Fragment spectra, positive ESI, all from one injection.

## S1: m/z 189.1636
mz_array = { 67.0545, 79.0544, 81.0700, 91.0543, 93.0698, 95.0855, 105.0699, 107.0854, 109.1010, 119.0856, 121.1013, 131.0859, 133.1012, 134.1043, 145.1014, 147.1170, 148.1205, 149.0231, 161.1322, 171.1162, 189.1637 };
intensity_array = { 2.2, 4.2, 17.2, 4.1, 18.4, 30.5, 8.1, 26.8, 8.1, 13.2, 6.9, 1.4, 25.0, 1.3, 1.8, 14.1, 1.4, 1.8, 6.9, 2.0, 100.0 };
assignment = ["C5H7+", "C6H7+", "C6H9+", "C7H7+ (C7H14 lost)", "C7H9+ (C7H12 lost)", "C7H11+ (C7H10 lost)", "C8H9+ (C6H12 lost)", "C8H11+ (C6H10 lost)", "C8H13+ (C6H8 lost)", "C9H11+ (C5H10 lost)", "C9H13+ (C5H8 lost)", "C10H11+ (C4H10 lost)", "C10H13+ (C4H8 lost)", "", "C11H13+ (C3H8 lost)", "C11H15+ (C3H6 lost)", "", "", "C12H17+ (C2H4 lost)", "", "precursor"]
Assignment: Ion formula C14H21+; adduct and structure open. RT = 5.1 min

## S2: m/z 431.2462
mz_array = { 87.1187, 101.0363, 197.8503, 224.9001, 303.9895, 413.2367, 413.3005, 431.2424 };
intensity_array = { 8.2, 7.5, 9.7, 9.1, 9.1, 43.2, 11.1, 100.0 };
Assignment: No annotation. RT = 5.1 min

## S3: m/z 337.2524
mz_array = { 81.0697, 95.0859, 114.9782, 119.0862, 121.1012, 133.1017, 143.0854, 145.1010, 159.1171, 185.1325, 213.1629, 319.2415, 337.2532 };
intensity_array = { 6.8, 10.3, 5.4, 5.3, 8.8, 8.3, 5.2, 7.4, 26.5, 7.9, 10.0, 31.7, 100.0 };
assignment = ["C6H9+", "C7H11+", "", "C9H11+", "C9H13+", "C10H13+", "C11H11+", "C11H13+", "C12H15+", "C14H17+", "C16H21+", "C24H31+ (H2O lost)", "precursor"]
Assignment: Ion formula C24H33O+; adduct and structure open. Likely class: Steroids and steroid derivatives. RT = 5.3 min

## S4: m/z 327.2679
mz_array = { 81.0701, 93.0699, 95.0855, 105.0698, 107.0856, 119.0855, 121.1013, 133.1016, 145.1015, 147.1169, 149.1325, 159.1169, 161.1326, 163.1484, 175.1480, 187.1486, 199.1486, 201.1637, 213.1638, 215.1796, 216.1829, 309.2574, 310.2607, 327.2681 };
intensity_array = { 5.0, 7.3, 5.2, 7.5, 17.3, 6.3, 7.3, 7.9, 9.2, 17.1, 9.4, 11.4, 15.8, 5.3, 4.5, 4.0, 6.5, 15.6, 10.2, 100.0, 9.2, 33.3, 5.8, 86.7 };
assignment = ["C6H9+", "C7H9+", "C7H11+", "C8H9+", "C8H11+", "C9H11+", "C9H13+", "C10H13+", "C11H13+", "C11H15+", "C11H17+", "C12H15+", "C12H17+", "C12H19+", "C13H19+", "C14H19+", "C15H19+", "C15H21+", "C16H21+", "C16H23+", "", "C23H33+ (H2O lost)", "", "precursor"]
Assignment: Ion formula C23H35O+; adduct and structure open. RT = 5.1 min.
Candidates for C23H34O [M+H]+, with the chance of each: C=C1C=CCC23CCC4C(CCC5CC(O)CCC54C)C2CCC13 (0.07); C#CC(C)C1CCC2C3CC=C4CC(O)CCC4(C)C3CCC12C (0.06); CC1CC(O)CC2CCC3=C4CCC5CCCCC5C4=CCC3C12 (0.03); none of these (0.84)

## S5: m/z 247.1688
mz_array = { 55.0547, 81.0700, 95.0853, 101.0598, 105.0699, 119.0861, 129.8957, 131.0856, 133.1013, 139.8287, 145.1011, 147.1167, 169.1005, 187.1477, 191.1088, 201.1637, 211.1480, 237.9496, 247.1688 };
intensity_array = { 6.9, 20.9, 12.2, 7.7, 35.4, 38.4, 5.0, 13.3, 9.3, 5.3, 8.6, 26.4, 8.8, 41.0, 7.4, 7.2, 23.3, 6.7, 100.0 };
assignment = ["C4H7+", "C6H9+", "C7H11+", "C5H9O2+", "C8H9+", "C9H11+", "", "C10H11+", "C10H13+", "", "C11H13+", "C11H15+", "C13H13+ (C3H10O2 lost)", "C14H19+ (C2H4O2 lost)", "", "C15H21+ (CH2O2 lost)", "C16H19+ (2 H2O lost)", "", "precursor"]
Assignment: Ion formula C16H23O2+; adduct and structure open. RT = 5.1 min

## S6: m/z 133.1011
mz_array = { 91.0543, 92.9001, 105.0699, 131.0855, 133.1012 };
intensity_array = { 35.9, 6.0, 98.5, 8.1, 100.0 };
assignment = ["C7H7+ (C3H6 lost)", "", "C8H9+ (C2H4 lost)", "", "precursor"]
Assignment: Ion formula C10H13+; adduct and structure open. RT = 5.1 min

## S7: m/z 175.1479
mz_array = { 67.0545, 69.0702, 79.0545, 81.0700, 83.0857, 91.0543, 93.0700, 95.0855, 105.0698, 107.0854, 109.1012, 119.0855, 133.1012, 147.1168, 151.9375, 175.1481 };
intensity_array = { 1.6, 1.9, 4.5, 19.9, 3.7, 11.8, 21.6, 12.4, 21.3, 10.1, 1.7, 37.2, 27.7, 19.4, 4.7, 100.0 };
assignment = ["C5H7+", "C5H9+", "C6H7+ (C7H12 lost)", "C6H9+ (C7H10 lost)", "C6H11+ (C7H8 lost)", "C7H7+ (C6H12 lost)", "C7H9+ (C6H10 lost)", "C7H11+ (C6H8 lost)", "C8H9+ (C5H10 lost)", "C8H11+ (C5H8 lost)", "C8H13+ (C5H6 lost)", "C9H11+ (C4H8 lost)", "C10H13+ (C3H6 lost)", "C11H15+ (C2H4 lost)", "", "precursor"]
Assignment: Ion formula C13H19+; adduct and structure open. RT = 5.1 min

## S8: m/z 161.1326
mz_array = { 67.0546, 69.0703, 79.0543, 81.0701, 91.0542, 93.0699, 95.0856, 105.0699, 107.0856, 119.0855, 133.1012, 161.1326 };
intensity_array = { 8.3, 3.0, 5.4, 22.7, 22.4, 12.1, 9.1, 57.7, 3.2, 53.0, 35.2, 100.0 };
assignment = ["C5H7+ (C7H10 lost)", "C5H9+ (C7H8 lost)", "C6H7+ (C6H10 lost)", "C6H9+ (C6H8 lost)", "C7H7+ (C5H10 lost)", "C7H9+ (C5H8 lost)", "C7H11+ (C5H6 lost)", "C8H9+ (C4H8 lost)", "C8H11+ (C4H6 lost)", "C9H11+ (C3H6 lost)", "C10H13+ (C2H4 lost)", "precursor"]
Assignment: Ion formula C12H17+; adduct and structure open. RT = 5.1 min

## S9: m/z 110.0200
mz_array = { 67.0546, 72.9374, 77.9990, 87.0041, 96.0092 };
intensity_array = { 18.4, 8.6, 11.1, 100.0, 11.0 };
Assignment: Unknown. RT = 4.6 min

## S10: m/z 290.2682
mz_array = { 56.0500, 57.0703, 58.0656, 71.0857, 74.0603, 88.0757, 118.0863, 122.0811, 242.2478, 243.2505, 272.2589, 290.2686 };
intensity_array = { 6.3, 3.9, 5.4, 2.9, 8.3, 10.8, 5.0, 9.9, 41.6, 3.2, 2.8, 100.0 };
assignment = ["C3H6N+", "C4H9+", "C3H8N+", "C5H11+", "C3H8NO+", "C4H10NO+", "C5H12NO2+", "C4H12NO3+", "C15H32NO+ (CH4O2 lost)", "", "C16H34NO2+ (H2O lost)", "precursor"]
Assignment: Ion C16H36NO3+, likely [M+H]+ of C16H35NO3; structure open. RT = 5.1 min.
Candidates for C16H35NO3 [M+H]+, with the chance of each: N,N-bis(2-hydroxyethyl)dodecan-1-amine oxide, CCCCCCCCCCCC[N+]([O-])(CCO)CCO (0.49); none of these (0.51)

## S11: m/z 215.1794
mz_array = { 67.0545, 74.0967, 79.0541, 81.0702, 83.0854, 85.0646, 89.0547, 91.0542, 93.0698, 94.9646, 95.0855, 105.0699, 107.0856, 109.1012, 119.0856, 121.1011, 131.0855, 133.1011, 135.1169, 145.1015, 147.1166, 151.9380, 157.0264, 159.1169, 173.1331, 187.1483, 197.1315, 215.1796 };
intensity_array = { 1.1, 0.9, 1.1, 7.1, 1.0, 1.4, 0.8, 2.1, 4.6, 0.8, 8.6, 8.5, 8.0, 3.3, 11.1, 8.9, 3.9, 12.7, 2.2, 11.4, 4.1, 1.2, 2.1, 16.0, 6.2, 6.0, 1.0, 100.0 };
assignment = ["C5H7+", "", "C6H7+", "C6H9+", "C6H11+", "", "", "C7H7+", "C7H9+", "", "C7H11+", "C8H9+", "C8H11+", "C8H13+", "C9H11+ (C7H12 lost)", "C9H13+ (C7H10 lost)", "C10H11+ (C6H12 lost)", "C10H13+ (C6H10 lost)", "C10H15+ (C6H8 lost)", "C11H13+ (C5H10 lost)", "C11H15+ (C5H8 lost)", "", "", "C12H15+ (C4H8 lost)", "C13H17+ (C3H6 lost)", "C14H19+ (C2H4 lost)", "", "precursor"]
Assignment: Ion formula C16H23+; adduct and structure open. RT = 5.1 min

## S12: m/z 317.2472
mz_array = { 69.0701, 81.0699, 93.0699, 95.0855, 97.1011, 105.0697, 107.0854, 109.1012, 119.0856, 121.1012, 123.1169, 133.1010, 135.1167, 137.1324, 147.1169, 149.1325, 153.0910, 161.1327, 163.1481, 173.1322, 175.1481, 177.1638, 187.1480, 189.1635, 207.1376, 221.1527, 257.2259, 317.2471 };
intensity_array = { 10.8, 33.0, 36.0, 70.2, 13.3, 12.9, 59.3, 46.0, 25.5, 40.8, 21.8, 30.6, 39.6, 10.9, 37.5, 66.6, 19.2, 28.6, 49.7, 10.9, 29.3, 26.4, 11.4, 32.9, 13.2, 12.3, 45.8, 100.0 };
assignment = ["C5H9+", "C6H9+", "C7H9+", "C7H11+", "C7H13+", "C8H9+", "C8H11+", "C8H13+", "C9H11+", "C9H13+", "C9H15+", "C10H13+", "C10H15+", "C10H17+", "C11H15+", "C11H17+", "C9H13O2+", "C12H17+", "C12H19+", "C13H17+", "C13H19+", "C13H21+", "C14H19+", "C14H21+", "C13H19O2+", "C14H21O2+ (C7H12 lost)", "C19H29+ (C2H4O2 lost)", "precursor"]
Assignment: Ion formula C21H33O2+; adduct and structure open. RT = 4.9 min

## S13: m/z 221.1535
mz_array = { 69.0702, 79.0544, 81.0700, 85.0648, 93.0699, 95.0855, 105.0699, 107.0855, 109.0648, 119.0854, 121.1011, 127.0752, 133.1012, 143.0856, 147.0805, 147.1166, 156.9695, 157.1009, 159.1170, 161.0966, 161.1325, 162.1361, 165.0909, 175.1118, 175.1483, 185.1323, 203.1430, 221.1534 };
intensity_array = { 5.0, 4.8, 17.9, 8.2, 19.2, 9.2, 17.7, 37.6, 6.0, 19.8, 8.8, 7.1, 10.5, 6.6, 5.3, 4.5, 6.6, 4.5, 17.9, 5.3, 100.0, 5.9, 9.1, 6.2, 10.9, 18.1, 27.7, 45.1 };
assignment = ["C5H9+", "C6H7+", "C6H9+", "C5H9O+", "C7H9+", "C7H11+", "C8H9+", "C8H11+", "C7H9O+", "C9H11+", "C9H13+", "C7H11O2+ (C7H10 lost)", "C10H13+ (C4H8O2 lost)", "C11H11+ (C3H10O2 lost)", "C10H11O+ (C4H10O lost)", "C11H15+ (C3H6O2 lost)", "", "C12H13+ (C2H8O2 lost)", "C12H15+ (C2H6O2 lost)", "C11H13O+ (C3H8O lost)", "C12H17+ (C2H4O2 lost)", "", "C10H13O2+ (C4H8 lost)", "C12H15O+ (C2H6O lost)", "C13H19+ (CH2O2 lost)", "C14H17+ (2 H2O lost)", "C14H19O+ (H2O lost)", "precursor"]
Assignment: Ion formula C14H21O2+; adduct and structure open. RT = 5.1 min

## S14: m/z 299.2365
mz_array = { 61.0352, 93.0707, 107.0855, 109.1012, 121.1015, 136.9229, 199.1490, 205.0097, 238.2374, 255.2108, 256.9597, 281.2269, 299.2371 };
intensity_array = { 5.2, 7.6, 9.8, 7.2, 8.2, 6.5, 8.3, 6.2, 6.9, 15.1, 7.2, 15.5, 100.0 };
assignment = ["", "C7H9+", "C8H11+", "C8H13+", "C9H13+", "", "C15H19+", "", "", "C19H27+ (C2H4O lost)", "", "C21H29+ (H2O lost)", "precursor"]
Assignment: Ion formula C21H31O+; adduct and structure open. RT = 4.9 min.
Candidates for C21H30O [M+H]+, with the chance of each: C=CC1CCC2C3CCC4CC(=O)C=CC4(C)C3CCC12C (0.10); C=C1CC2C3CC=C4CC(C)CCC4(C)C3CCC2(C)C1=O (0.05); CC1=CC2=CCC3C4CCC(=O)C4(C)CCC3(C)C2(C)CC1 (0.03); none of these (0.82)

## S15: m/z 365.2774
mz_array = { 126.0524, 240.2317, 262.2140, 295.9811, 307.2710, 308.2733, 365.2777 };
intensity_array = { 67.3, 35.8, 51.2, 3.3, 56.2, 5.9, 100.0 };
assignment = ["C4H9NNaO2+", "C15H30NO+", "C15H29NNaO+", "", "C17H36N2NaO+ (C2H2O2 lost)", "", "precursor"]
Assignment: [M+Na]+ of C19H38N2O3: Lauramidopropyl betaine, CCCCCCCCCCCC(=O)NCCC[N+](C)(C)CC(=O)[O-], or an isomer much like it. RT = 4.9 min.
Candidates for C19H38N2O3 [M+Na]+, with the chance of each: Lauramidopropyl betaine, CCCCCCCCCCCC(=O)NCCC[N+](C)(C)CC(=O)[O-] (0.94); none of these (0.06)

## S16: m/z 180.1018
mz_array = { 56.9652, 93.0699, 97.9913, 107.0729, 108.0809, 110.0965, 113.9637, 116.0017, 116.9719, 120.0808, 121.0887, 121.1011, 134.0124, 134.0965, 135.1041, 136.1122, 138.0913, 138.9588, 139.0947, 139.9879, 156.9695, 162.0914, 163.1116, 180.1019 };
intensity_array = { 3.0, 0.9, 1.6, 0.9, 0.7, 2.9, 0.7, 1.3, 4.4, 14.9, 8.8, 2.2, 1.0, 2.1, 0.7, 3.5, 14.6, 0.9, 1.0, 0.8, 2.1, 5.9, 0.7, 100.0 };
assignment = ["", "C7H9+ (C3H5NO2 lost)", "", "", "C7H10N+ (C3H4O2 lost)", "C7H12N+ (C3H2O2 lost)", "", "", "", "C8H10N+ (C2H4O2 lost)", "C8H11N+•", "C9H13+ (CHNO2 lost)", "", "C9H12N+ (CH2O2 lost)", "", "C9H14N+ (CO2 lost)", "C8H12NO+ (C2H2O lost)", "", "", "", "", "C10H12NO+ (H2O lost)", "", "precursor"]
Assignment: Ion formula C10H14NO2+; adduct and structure open. RT = 5.1 min

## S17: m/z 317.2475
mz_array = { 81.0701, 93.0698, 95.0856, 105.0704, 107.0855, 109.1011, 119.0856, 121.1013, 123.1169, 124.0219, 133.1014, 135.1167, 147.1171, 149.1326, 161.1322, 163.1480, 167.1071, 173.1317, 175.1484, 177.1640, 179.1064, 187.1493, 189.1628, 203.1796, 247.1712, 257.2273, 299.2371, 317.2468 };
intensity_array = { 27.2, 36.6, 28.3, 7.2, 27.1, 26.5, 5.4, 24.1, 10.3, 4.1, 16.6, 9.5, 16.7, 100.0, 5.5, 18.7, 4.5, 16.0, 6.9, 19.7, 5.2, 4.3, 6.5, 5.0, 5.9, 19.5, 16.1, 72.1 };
assignment = ["C6H9+", "C7H9+", "C7H11+", "C8H9+", "C8H11+", "C8H13+", "C9H11+", "C9H13+", "C9H15+", "", "C10H13+", "C10H15+", "C11H15+", "C11H17+", "C12H17+", "C12H19+", "C10H15O2+", "C13H17+", "C13H19+", "C13H21+", "C11H15O2+", "", "", "C15H23+", "", "C19H29+ (C2H4O2 lost)", "C21H31O+ (H2O lost)", "precursor"]
Assignment: Ion formula C21H33O2+; adduct and structure open. RT = 5.3 min

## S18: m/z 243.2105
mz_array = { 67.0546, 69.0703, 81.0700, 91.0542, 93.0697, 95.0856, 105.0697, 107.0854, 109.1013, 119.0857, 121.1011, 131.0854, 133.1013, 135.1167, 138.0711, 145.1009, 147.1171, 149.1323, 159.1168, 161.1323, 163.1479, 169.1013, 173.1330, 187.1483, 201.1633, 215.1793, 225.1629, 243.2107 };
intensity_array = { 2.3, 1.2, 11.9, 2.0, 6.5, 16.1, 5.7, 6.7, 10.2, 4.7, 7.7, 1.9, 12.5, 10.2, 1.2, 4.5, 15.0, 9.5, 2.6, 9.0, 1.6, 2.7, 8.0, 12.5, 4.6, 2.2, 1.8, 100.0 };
assignment = ["C5H7+", "C5H9+", "C6H9+", "C7H7+", "C7H9+", "C7H11+", "C8H9+", "C8H11+", "C8H13+", "C9H11+", "C9H13+", "C10H11+", "C10H13+", "C10H15+", "", "C11H13+ (C7H14 lost)", "C11H15+ (C7H12 lost)", "C11H17+ (C7H10 lost)", "C12H15+ (C6H12 lost)", "C12H17+ (C6H10 lost)", "C12H19+ (C6H8 lost)", "", "C13H17+ (C5H10 lost)", "C14H19+ (C4H8 lost)", "C15H21+ (C3H6 lost)", "C16H23+ (C2H4 lost)", "", "precursor"]
Assignment: Ion formula C18H27+; adduct and structure open. RT = 5.1 min

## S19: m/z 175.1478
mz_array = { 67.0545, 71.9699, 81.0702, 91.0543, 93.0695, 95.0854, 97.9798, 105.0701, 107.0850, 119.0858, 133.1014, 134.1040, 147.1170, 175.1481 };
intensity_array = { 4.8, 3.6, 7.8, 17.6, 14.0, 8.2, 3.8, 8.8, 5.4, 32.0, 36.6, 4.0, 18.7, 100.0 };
assignment = ["C5H7+", "", "C6H9+ (C7H10 lost)", "C7H7+ (C6H12 lost)", "C7H9+ (C6H10 lost)", "C7H11+ (C6H8 lost)", "", "C8H9+ (C5H10 lost)", "C8H11+ (C5H8 lost)", "C9H11+ (C4H8 lost)", "C10H13+ (C3H6 lost)", "", "C11H15+ (C2H4 lost)", "precursor"]
Assignment: Ion formula C13H19+; adduct and structure open. RT = 4.7 min.
Candidates for C13H20O [M+H-H2O]+, with the chance of each: 2,5,5-trimethyl-1,3,6,7-tetrahydronaphthalen-2-ol, CC1(O)CC=C2C(=CCCC2(C)C)C1 (0.12); CC1=CC2=CC(O)CC(C)(C)C2CC1 (in silico) (0.03); none of these (0.85)

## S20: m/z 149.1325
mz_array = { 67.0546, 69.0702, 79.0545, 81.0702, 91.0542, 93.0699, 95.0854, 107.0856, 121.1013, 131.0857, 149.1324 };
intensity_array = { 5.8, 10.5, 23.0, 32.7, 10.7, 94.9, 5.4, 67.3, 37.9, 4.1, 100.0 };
assignment = ["C5H7+ (C6H10 lost)", "C5H9+ (C6H8 lost)", "C6H7+ (C5H10 lost)", "C6H9+ (C5H8 lost)", "C7H7+ (C4H10 lost)", "C7H9+ (C4H8 lost)", "C7H11+ (C4H6 lost)", "C8H11+ (C3H6 lost)", "C9H13+ (C2H4 lost)", "", "precursor"]
Assignment: Ion formula C11H17+; adduct and structure open. RT = 4.9 min

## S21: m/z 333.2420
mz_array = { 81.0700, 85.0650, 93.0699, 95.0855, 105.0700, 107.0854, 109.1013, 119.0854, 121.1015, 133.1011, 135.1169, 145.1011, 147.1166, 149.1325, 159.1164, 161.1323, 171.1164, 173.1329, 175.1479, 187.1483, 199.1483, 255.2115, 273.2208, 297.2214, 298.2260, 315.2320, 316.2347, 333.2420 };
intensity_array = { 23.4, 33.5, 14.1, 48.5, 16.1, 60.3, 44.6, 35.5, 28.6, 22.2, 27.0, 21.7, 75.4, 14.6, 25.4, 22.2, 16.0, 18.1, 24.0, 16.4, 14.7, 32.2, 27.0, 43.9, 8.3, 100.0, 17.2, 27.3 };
assignment = ["C6H9+", "C5H9O+", "C7H9+", "C7H11+", "C8H9+", "C8H11+", "C8H13+", "C9H11+", "C9H13+", "C10H13+", "C10H15+", "C11H13+", "C11H15+", "C11H17+", "C12H15+", "C12H17+", "C13H15+", "C13H17+", "C13H19+", "C14H19+", "C15H19+", "C19H27+ (C2H6O3 lost)", "C19H29O+ (C2H4O2 lost)", "C21H29O+ (2 H2O lost)", "", "C21H31O2+ (H2O lost)", "", "precursor"]
Assignment: Ion C21H33O3+, likely [M+H]+ of C21H32O3; structure open. RT = 5.0 min.
Candidates for C21H32O3 [M+H]+, with the chance of each: Alfaxalone, CC(=O)C1CCC2C3CCC4CC(O)CCC4(C)C3C(=O)CC12C (0.24); CC(=O)C1CCC2C3CCC4CCC(O)CC4(C)C3C(=O)CC12C (0.06); CC(=O)C1CCC2C3CCC4CCCC(O)C4(C)C3C(=O)CC12C (0.05); CC(=O)C1CCC2C3CCC4CC(O)C(=O)CC4(C)C3CCC12C (0.05); CC(=O)C1CCC2(C)C(CCC3C4CCC(=O)OC4(C)CCC32)C1 (in silico) (0.03); none of these (0.57)

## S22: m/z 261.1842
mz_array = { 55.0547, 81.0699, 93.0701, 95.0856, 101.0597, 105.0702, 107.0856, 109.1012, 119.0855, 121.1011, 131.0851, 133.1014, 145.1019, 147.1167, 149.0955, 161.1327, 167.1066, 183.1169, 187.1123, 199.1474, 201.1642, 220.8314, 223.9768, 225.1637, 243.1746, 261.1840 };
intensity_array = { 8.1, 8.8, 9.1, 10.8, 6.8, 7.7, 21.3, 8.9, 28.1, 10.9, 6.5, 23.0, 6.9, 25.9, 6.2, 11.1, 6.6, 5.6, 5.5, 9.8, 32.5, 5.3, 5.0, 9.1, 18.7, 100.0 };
assignment = ["C4H7+", "C6H9+", "C7H9+", "C7H11+", "C5H9O2+", "C8H9+", "C8H11+", "C8H13+", "C9H11+", "C9H13+", "C10H11+", "C10H13+", "C11H13+", "C11H15+", "C10H13O+", "C12H17+", "C10H15O2+ (C7H10 lost)", "C14H15+ (C3H10O2 lost)", "C13H15O+ (C4H10O lost)", "C15H19+ (C2H6O2 lost)", "C15H21+ (C2H4O2 lost)", "", "", "C17H21+ (2 H2O lost)", "C17H23O+ (H2O lost)", "precursor"]
Assignment: Ion formula C17H25O2+; adduct and structure open. RT = 5.1 min

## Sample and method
Organism: Rattus
Mass spectrometer: Q Exactive
Preparation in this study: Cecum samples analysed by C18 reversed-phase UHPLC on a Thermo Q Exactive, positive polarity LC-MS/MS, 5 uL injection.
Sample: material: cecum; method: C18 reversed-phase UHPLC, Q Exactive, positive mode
Project: SEED - Rat Cecum
MassIVE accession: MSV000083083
